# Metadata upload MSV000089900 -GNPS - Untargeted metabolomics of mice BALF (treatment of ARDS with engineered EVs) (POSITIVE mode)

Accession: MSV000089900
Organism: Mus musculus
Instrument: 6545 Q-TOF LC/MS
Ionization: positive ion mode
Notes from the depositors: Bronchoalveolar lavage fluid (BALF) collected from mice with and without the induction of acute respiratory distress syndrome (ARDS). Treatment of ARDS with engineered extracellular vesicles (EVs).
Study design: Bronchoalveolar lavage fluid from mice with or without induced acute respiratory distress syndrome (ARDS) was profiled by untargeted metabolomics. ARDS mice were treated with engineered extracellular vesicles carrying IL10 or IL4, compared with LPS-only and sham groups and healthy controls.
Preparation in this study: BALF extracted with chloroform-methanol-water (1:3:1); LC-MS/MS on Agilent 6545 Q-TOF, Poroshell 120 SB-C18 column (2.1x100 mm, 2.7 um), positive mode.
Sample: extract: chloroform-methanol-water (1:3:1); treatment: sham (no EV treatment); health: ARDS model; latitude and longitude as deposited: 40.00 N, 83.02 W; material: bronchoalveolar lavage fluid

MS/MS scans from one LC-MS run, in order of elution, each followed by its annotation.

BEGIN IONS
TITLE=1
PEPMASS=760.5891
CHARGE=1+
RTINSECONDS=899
73.028 5
184.075 10 C5H15NO4P+
221.142 4 C13H19NO2+•
718.911 4
726.907 5
749.059 4
755.646 5
756.644 5
756.904 5
760.586 100 C42H83NO8P+ (precursor)
END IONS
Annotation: Level 3: PC 34:1 | C42H82NO8P | [M+H]+.

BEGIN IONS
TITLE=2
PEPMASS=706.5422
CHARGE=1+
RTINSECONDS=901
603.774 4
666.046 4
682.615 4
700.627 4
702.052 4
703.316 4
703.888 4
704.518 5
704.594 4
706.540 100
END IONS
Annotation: phosphatidylcholine; PC 30:0; C38H76NO8P; [M+H]+.

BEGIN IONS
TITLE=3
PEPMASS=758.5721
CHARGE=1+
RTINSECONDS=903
80.056 3
89.060 4
184.074 6 C5H15NO4P+
221.141 4
484.508 3 C31H66NO2+
745.157 3
756.168 4
756.543 4
757.052 4
758.571 100 C42H81NO8P+ (precursor)
END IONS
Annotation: phosphatidylcholine; PC 34:2; C42H80NO8P; [M+H]+. Only the total of carbons and double bonds is known.

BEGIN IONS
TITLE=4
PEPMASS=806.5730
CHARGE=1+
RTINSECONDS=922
73.028 5 C3H5O2+
87.042 5
89.061 25
102.067 9
124.083 6
184.075 100 C5H15NO4P+
188.104 6
221.138 5
332.331 5 C23H42N+
806.573 13 C46H81NO8P+ (precursor)
END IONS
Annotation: phosphatidylcholine; PC 38:6; C46H80NO8P; [M+H]+.

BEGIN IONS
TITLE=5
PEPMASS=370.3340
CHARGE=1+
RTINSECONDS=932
58.072 2
105.069 2
121.098 3
192.181 2
215.257 6
281.249 100 C18H33O2+ loss of C4H11NO
297.069 3
361.257 2
370.334 25 C22H44NO3+ (precursor)
END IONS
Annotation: Ion formula C22H44NO3+; adduct and structure open.

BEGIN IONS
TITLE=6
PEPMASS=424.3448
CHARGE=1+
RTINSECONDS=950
60.081 13 C3H10N+
69.071 8 C5H9+
83.086 4 C6H11+
85.029 100 C4H5O2+
109.101 5 C8H13+
135.119 3
153.129 4
175.149 3
181.165 3
424.345 71 C25H46NO4+ (precursor)
END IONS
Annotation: Ion formula C25H46NO4+; adduct and structure open. Likely class: Fatty Acyls.

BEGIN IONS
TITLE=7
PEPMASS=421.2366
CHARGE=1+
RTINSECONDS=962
91.052 2
95.084 3
109.100 2
146.984 15 C4H4O4P+
171.099 2 C7H16NaO3+
203.045 7 C6H13NaO4P+
221.056 5 C6H15NaO5P+
277.123 2
321.146 31 C12H27NaO6P+
421.235 100 C18H39NaO7P+ (precursor)
END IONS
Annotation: Likely formula C18H39O7P ([M+Na]+, ion C18H39NaO7P+). Likely class: Organic phosphoric acids and derivatives.
Chance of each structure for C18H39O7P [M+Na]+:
- Tri(butoxyethyl)phosphate, CCCCOCCOP(=O)(OCCOCCCC)OCCOCCCC 16%
- other 84%

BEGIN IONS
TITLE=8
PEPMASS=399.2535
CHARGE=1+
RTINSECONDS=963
57.070 100 C4H9+ from *CCCC
83.086 14 C6H11+
98.984 28 H4O4P+
101.095 82
143.011 19 C2H8O5P+
199.074 78 C6H16O5P+
299.162 34 C12H28O6P+ from *OP(=O)(OCCOCCCC)OCCOCCCC
319.196 26
321.211 20
341.273 15
END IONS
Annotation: [M+H]+ of C18H39O7P: Tri(butoxyethyl)phosphate, CCCCOCCOP(=O)(OCCOCCCC)OCCOCCCC. Likely class: Organic phosphoric acids and derivatives.
Chance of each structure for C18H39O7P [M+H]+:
- Tri(butoxyethyl)phosphate, CCCCOCCOP(=O)(OCCOCCCC)OCCOCCCC 92%
- other 8%

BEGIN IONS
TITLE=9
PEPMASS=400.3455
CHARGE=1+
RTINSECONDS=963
60.081 5 C3H10N+
85.029 100 C4H5O2+
144.102 5 C7H14NO2+
199.073 6
239.240 14
283.263 19 C18H35O2+
321.209 5
322.215 4
341.269 23 C20H37O4+ loss of C3H9N
400.346 79 C23H46NO4+ (precursor)
END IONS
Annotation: acylcarnitine; CAR 16:0; C23H45NO4; [M+H]+.

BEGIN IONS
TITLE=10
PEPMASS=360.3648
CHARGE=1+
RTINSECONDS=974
58.066 9 C3H8N+
91.055 24 C7H7+
105.034 2
131.020 4
131.162 2
197.091 5
225.083 5
268.301 18 C18H38N+ loss of C7H8
325.266 1
360.363 100 C25H46N+ (precursor)
END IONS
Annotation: [M]+ of C25H46N: Cetalkonium, CCCCCCCCCCCCCCCC[N+](C)(C)Cc1ccccc1, or an isomer much like it. Likely class: Benzene and substituted derivatives.
Chance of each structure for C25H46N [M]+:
- Cetalkonium, CCCCCCCCCCCCCCCC[N+](C)(C)Cc1ccccc1 93%
- other 7%

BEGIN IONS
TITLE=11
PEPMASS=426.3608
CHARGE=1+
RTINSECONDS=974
60.081 7 C3H10N+
71.087 7
85.029 63 C4H5O2+
144.103 6 C7H14NO2+
186.221 14 C12H28N+
187.226 16
214.255 12
215.256 7
367.288 6
426.360 100 C25H48NO4+ (precursor)
END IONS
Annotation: [M+H]+ of CAR 18:1, C25H47NO4 (rule-based lipid annotation).

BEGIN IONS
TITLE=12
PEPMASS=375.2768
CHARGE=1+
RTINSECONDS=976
57.070 100 C4H9+
71.049 14 C4H7O+
97.103 7
113.096 15 C7H13O+
231.159 32 C12H23O4+
245.177 17
293.178 7
311.168 7
312.195 5
357.265 13 C20H37O5+ loss of H2O
END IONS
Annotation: Likely formula C20H38O6 ([M+H]+, ion C20H39O6+). Likely class: Fatty Acyls.
Chance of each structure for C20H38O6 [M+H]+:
- CCCCC(CC)C(=O)OCC(CO)(CO)COC(=O)C(CC)CCC (in silico) 19%
- other 81%

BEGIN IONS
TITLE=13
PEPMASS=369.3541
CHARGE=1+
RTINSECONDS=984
71.085 29 C5H11+
95.086 51 C7H11+
109.102 37 C8H13+
111.116 43
147.117 67 C11H15+
161.134 75 C12H17+
175.149 32 C13H19+
215.180 42 C16H23+
233.234 26
369.353 100 C27H45+ (precursor)
END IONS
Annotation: Ion formula C27H45+; adduct and structure open.
Chance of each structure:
- Cholesterol, CC(C)CCCC(C)C1CCC2C3CC=C4CC(O)CCC4(C)C3CCC12C as [M+H-H2O]+ 10%
- 9,10-seco-5,7,10(19)-cholestatriene, C=C1CCCCC1=CC=C1CCCC2(C)C1CCC2C(C)CCCC(C)C as [M+H]+ 6%
- 5alpha-cholest-7-en-3beta-ol, CC(C)CCCC(C)C1CCC2C3=CCC4CC(O)CCC4(C)C3CCC21C as [M+H-H2O]+ 5%
- other 79%

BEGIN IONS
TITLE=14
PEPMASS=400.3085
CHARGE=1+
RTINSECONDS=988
57.070 50 C4H9+
89.060 61
121.066 39 C8H9O+
133.086 30
165.091 46 C10H13O2+
177.112 16
209.121 20
227.126 7
271.156 100 C14H23O5+
277.216 18
END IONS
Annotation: Ion formula C22H42NO5+; adduct and structure open. Likely class: Benzene and substituted derivatives.

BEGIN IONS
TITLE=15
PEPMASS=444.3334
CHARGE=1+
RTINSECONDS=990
57.070 46 C4H9+
89.061 61
121.066 30 C8H9O+
133.087 59
165.091 50 C10H13O2+
209.120 24 C15H15N+•
233.189 16 C16H25O+
277.218 16
315.182 100 C16H27O6+
427.307 15 C24H43O6+ loss of NH3
END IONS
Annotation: Ion formula C24H46NO6+; adduct and structure open. Likely class: Benzene and substituted derivatives.

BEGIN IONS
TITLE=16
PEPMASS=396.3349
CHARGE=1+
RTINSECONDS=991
71.086 20 C5H11+
73.065 12 C4H9O+
85.102 17 C6H13+
86.097 20
89.060 100 C4H9O2+
133.087 38 C6H13O3+
141.165 11 C10H21+
151.097 12 C6H15O4+
185.193 11
379.310 15
END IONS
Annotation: Ion formula C20H46NO6+; adduct and structure open. Likely class: Organooxygen compounds.

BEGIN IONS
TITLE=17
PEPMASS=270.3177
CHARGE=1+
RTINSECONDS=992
57.070 100 C4H9+
69.069 3
71.086 60 C5H11+
85.102 33 C6H13+
99.117 3
113.097 4
270.315 99 C18H40N+ (precursor)
END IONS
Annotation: Ion formula C18H40N+; adduct and structure open. Likely class: Organonitrogen compounds.

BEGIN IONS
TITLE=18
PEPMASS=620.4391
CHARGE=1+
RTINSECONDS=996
57.070 62 C4H9+
89.060 100 C4H9O2+
133.087 87 C6H13O3+
165.091 24 C10H13O2+
177.114 58
233.192 27
277.218 52 C18H29O2+
491.286 19 C24H43O10+
603.413 40 C32H59O10+ loss of NH3
620.435 18 C32H62NO10+ (precursor)
END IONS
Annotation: Likely formula C32H58O10 ([M+NH4]+, ion C32H62NO10+).
Chance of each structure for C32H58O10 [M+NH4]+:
- Igepal CA, CC(C)(C)CC(C)(C)c1ccc(OCCOCCOCCOCCOCCOCCOCCOCCOCCO)cc1 48%
- CCCCCCCCc1ccc(OCCOCCOCCOCCOCCOCCOCCOCCOCCO)cc1 10%
- other 42%

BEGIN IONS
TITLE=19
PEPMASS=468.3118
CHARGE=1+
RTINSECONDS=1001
58.065 10 C3H8N+
60.080 6
86.098 5
89.058 4
104.107 100 C5H14NO+
184.075 82 C5H15NO4P+
258.110 5 C8H21NO6P+
285.245 4
450.301 10 C22H45NO6P+ loss of H2O
468.313 28 C22H47NO7P+ (precursor)
END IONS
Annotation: LPC 14:0, C22H46NO7P, [M+H]+; lysophosphatidylcholine by its class-specific fragments.

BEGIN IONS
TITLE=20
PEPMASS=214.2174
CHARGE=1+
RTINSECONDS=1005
57.070 67 C4H9+
71.086 43 C5H11+
84.959 11
85.100 3
130.123 1
150.977 2
182.968 4
184.013 5
201.935 2
214.218 100 C13H28NO+ (precursor)
END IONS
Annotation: Ion formula C13H28NO+; adduct and structure open.

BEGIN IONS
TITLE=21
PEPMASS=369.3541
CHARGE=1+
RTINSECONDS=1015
71.084 24
81.071 29 C6H9+
109.101 31 C8H13+
111.117 16 C8H15+
135.119 21
147.118 34 C11H15+
149.133 16 C11H17+
161.133 39 C12H17+
233.229 21
369.354 100 C27H45+ (precursor)
END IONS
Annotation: Ion formula C27H45+; adduct and structure open.

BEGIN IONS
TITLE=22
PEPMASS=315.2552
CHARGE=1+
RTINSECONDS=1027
57.071 55 C4H9+
71.085 29 C5H11+
81.070 11 C6H9+
83.049 12 C5H7O+
97.104 8
111.118 8 C8H15+
121.102 20 C9H13+
139.112 59 C9H15O+
157.123 9 C9H17O2+
185.118 100 C10H17O3+
END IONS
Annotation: Likely formula C18H34O4 ([M+H]+, ion C18H35O4+).
Chance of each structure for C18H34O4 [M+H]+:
- Dibutyl sebacate, CCCCOC(=O)CCCCCCCCC(=O)OCCCC 19%
- bis(2-methylpropyl) decanedioate, CC(C)COC(=O)CCCCCCCCC(=O)OCC(C)C 4%
- 10-(2-ethylhexoxy)-10-oxodecanoic acid, CCCCC(CC)COC(=O)CCCCCCCCC(=O)O 3%
- other 74%

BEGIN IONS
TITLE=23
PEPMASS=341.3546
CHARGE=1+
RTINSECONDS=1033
57.069 12 C4H9+
100.077 6 C5H10NO+
130.160 100 C8H20N+
131.162 3
156.139 7 C9H18NO+
295.193 6
341.355 36 C21H45N2O+ (precursor)
END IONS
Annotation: Likely formula C21H44N2O ([M+H]+, ion C21H45N2O+).
Chance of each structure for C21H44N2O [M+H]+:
- 1,1-dibutyl-3-dodecylurea, CCCCCCCCCCCCNC(=O)N(CCCC)CCCC 48%
- other 52%

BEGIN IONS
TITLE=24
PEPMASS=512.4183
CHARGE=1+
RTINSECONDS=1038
59.050 5
89.060 75 C4H9O2+
104.108 7
131.066 5
133.087 100 C6H13O3+
147.101 5 C7H15O3+
177.111 21
327.204 26 C14H31O8+
435.088 5
480.960 7
END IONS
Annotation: Likely formula C26H54O8 ([M+NH4]+, ion C26H58NO8+). Likely class: Organooxygen compounds.
Chance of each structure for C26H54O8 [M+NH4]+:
- Dodecylheptaglycol, CCCCCCCCCCCCOCCOCCOCCOCCOCCOCCOCCO 30%
- CCCCCCCCCCC(C)OCCOCCOCCOCCOCCOCCOCCO (in silico) 5%
- other 65%

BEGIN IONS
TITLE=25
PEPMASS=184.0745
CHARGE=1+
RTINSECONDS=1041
60.081 36 C3H10N+
86.097 91 C5H12N+ loss of H3PO4
98.982 9
124.999 54
125.029 2
131.958 11
166.060 4
184.075 100 C5H15NO4P+ (precursor)
END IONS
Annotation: Ion formula C5H15NO4P+; adduct and structure open. May be an in-source fragment.

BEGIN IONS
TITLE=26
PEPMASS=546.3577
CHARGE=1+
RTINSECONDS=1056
86.098 11
104.107 100 C5H14NO+
184.075 85 C5H15NO4P+
245.172 9
258.111 8 C8H21NO6P+
281.174 8 C16H25O4+
385.260 8
462.282 12
528.348 13 C28H51NO6P+ loss of H2O
546.356 46 C28H53NO7P+ (precursor)
END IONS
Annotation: Lipid: LPC 20:3 (C28H52NO7P, [M+H]+).

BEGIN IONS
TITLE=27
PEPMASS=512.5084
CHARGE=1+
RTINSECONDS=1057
89.060 2
102.091 2 C5H12NO+
256.265 24 C16H34NO+
274.275 1 C16H36NO2+
283.265 23 C18H35O2+
313.288 1
322.845 1
327.206 1
419.254 1
512.507 100 C32H66NO3+ (precursor)
END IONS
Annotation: Ion formula C32H66NO3+; adduct and structure open.

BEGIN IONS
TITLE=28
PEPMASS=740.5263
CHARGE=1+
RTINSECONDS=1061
102.066 7
133.099 8
184.077 7
203.178 9
313.275 32 C19H37O3+
478.333 13 C24H49NO6P+
479.330 6 C28H48O4P+
599.506 100 C39H67O4+
600.507 7
740.530 6 C41H75NO8P+ (precursor)
END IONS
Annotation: Ion formula C41H75NO8P+; adduct and structure open. Likely class: Glycerophospholipids.

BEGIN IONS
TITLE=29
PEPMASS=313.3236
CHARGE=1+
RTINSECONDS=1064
57.071 23 C4H9+
74.098 7
85.101 3
100.076 5 C5H10NO+
130.160 100 C8H20N+
156.139 7 C9H18NO+
267.163 23
313.322 23 C19H41N2O+ (precursor)
END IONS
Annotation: Likely formula C19H40N2O ([M+H]+, ion C19H41N2O+). Likely class: Organic carbonic acids and derivatives.
Chance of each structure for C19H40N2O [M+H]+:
- 1,1-dibutyl-3-decylurea, CCCCCCCCCCNC(=O)N(CCCC)CCCC 28%
- other 72%

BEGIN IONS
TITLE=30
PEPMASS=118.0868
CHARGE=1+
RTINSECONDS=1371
55.935 9
55.942 6
56.942 6
58.065 20 C3H8N+ loss of C2H4O2
59.073 38
68.982 8
73.945 5
84.960 12
99.936 5
118.087 100 C5H12NO2+ (precursor)
END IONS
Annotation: Ion formula C5H12NO2+; adduct and structure open. Likely class: Carboxylic acids and derivatives.
